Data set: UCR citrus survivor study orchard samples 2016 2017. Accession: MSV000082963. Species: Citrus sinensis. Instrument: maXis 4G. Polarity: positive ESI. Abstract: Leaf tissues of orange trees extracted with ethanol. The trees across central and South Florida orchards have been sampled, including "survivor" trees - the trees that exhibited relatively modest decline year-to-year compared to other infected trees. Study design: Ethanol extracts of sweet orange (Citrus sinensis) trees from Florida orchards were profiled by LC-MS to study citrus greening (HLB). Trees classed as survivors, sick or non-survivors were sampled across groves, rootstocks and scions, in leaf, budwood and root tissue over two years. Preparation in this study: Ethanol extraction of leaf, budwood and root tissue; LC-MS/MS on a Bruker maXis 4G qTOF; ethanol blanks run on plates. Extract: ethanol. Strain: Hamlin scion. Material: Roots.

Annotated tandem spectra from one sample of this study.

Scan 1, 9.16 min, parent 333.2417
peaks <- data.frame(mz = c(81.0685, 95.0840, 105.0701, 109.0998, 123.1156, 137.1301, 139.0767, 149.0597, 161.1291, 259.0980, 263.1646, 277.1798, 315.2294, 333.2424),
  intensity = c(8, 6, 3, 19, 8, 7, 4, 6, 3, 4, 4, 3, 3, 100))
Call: Ion formula probably C21H33O3+.
Peak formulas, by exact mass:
  m/z 81.0685 C6H9+
  m/z 95.0840 C7H11+
  m/z 105.0701 C8H9+
  m/z 109.0998 C8H13+
  m/z 123.1156 C9H15+
  m/z 149.0597 C9H9O2+
  m/z 263.1646 C16H23O3+ (C5H10 lost)
  m/z 277.1798 C17H25O3+ (C4H8 lost)
  m/z 315.2294 C21H31O2+ (H2O lost)
  m/z 333.2424 precursor

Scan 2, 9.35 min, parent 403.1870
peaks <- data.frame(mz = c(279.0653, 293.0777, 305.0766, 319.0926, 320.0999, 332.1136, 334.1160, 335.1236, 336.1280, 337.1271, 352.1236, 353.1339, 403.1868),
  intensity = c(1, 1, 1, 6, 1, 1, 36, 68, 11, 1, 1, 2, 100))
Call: Likely formula C24H28O4 ([M+Na]+, ion C24H28NaO4+).
Candidates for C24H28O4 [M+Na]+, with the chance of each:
  Ponfolin, C=CC(C)(C)Oc1c2c(c(C(C)(C)C=C)c3oc(=O)ccc13)OC(C)(C)C=C2: 0.26
  Clausarin, C=CC(C)(C)c1cc2c(O)c3c(c(C(C)(C)C=C)c2oc1=O)OC(C)(C)C=C3: 0.04
  not listed: 0.70
Peak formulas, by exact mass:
  m/z 319.0926 C18H16NaO4+ (C6H12 lost)
  m/z 335.1236 C19H20NaO4+ (C5H8 lost)
  m/z 403.1868 precursor

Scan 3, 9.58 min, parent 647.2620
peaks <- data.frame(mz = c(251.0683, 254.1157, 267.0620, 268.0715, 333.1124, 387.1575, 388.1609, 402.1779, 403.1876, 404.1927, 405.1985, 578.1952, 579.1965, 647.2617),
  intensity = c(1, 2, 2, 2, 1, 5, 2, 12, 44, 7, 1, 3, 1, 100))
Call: Likely formula C38H40O8 ([M+Na]+, ion C38H40NaO8+). Likely class: Coumarins and derivatives.
Candidates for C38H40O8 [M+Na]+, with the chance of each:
  C=CC(C)(C)c1cc2c(OC3c4c(ccc5ccc(=O)oc45)OC(C)(C)C3O)c3c(c(C(C)(C)C=C)c2oc1=O)OC(C)(C)C=C3: 0.30
  not listed: 0.70
Peak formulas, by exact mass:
  m/z 267.0620 C14H12NaO4+
  m/z 647.2617 precursor

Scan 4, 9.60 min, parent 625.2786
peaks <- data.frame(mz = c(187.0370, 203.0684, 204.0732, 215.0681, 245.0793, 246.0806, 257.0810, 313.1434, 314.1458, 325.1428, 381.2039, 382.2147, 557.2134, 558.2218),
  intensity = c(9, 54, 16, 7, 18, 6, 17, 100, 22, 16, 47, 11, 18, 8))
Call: The ion is C38H41O8+. Likely class: Coumarins and derivatives.
Peak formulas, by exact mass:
  m/z 187.0370 C11H7O3+
  m/z 203.0684 C12H11O3+
  m/z 215.0681 C13H11O3+
  m/z 245.0793 C14H13O4+
  m/z 257.0810 C15H13O4+
  m/z 313.1434 C19H21O4+
  m/z 325.1428 C20H21O4+
  m/z 381.2039 C24H29O4+
  m/z 557.2134 C33H33O8+ (C5H8 lost)

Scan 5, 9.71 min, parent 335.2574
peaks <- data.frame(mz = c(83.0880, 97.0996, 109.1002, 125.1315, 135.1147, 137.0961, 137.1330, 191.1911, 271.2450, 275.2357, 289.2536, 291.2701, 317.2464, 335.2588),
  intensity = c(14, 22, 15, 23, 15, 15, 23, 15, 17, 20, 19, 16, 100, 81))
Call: The ion is C21H35O3+.
Peak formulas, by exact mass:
  m/z 109.1002 C8H13+
  m/z 125.1315 C9H17+
  m/z 137.0961 C9H13O+
  m/z 137.1330 C10H17+
  m/z 275.2357 C19H31O+ (C2H4O2 lost)
  m/z 289.2536 C20H33O+ (CH2O2 lost)
  m/z 291.2701 C20H35O+ (CO2 lost)
  m/z 317.2464 C21H33O2+ (H2O lost)
  m/z 335.2588 precursor

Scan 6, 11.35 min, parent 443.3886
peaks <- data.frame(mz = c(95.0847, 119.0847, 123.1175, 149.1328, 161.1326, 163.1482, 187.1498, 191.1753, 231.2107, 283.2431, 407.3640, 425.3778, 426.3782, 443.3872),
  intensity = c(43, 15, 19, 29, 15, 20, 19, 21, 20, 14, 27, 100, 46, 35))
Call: The ion is C30H51O2+.
Peak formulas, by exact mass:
  m/z 95.0847 C7H11+
  m/z 119.0847 C9H11+
  m/z 123.1175 C9H15+
  m/z 149.1328 C11H17+
  m/z 161.1326 C12H17+
  m/z 163.1482 C12H19+
  m/z 231.2107 C17H27+
  m/z 283.2431 C21H31+
  m/z 407.3640 C30H47+ (2 H2O lost)
  m/z 425.3778 C30H49O+ (H2O lost)
  m/z 443.3872 precursor

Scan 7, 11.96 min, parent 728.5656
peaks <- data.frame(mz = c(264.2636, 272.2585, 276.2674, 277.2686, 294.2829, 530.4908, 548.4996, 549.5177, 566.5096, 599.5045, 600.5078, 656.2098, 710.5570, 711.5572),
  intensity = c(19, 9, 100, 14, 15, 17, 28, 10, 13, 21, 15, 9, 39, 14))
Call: [M+H]+ of HexCer 35:2;O3, C41H77NO9.
Peak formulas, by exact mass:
  m/z 272.2585 C16H34NO2+
  m/z 276.2674 C19H34N+
  m/z 530.4908 C35H64NO2+
  m/z 548.4996 C35H66NO3+
  m/z 566.5096 C35H68NO4+
  m/z 599.5045 C39H67O4+
  m/z 710.5570 C41H76NO8+ (H2O lost)
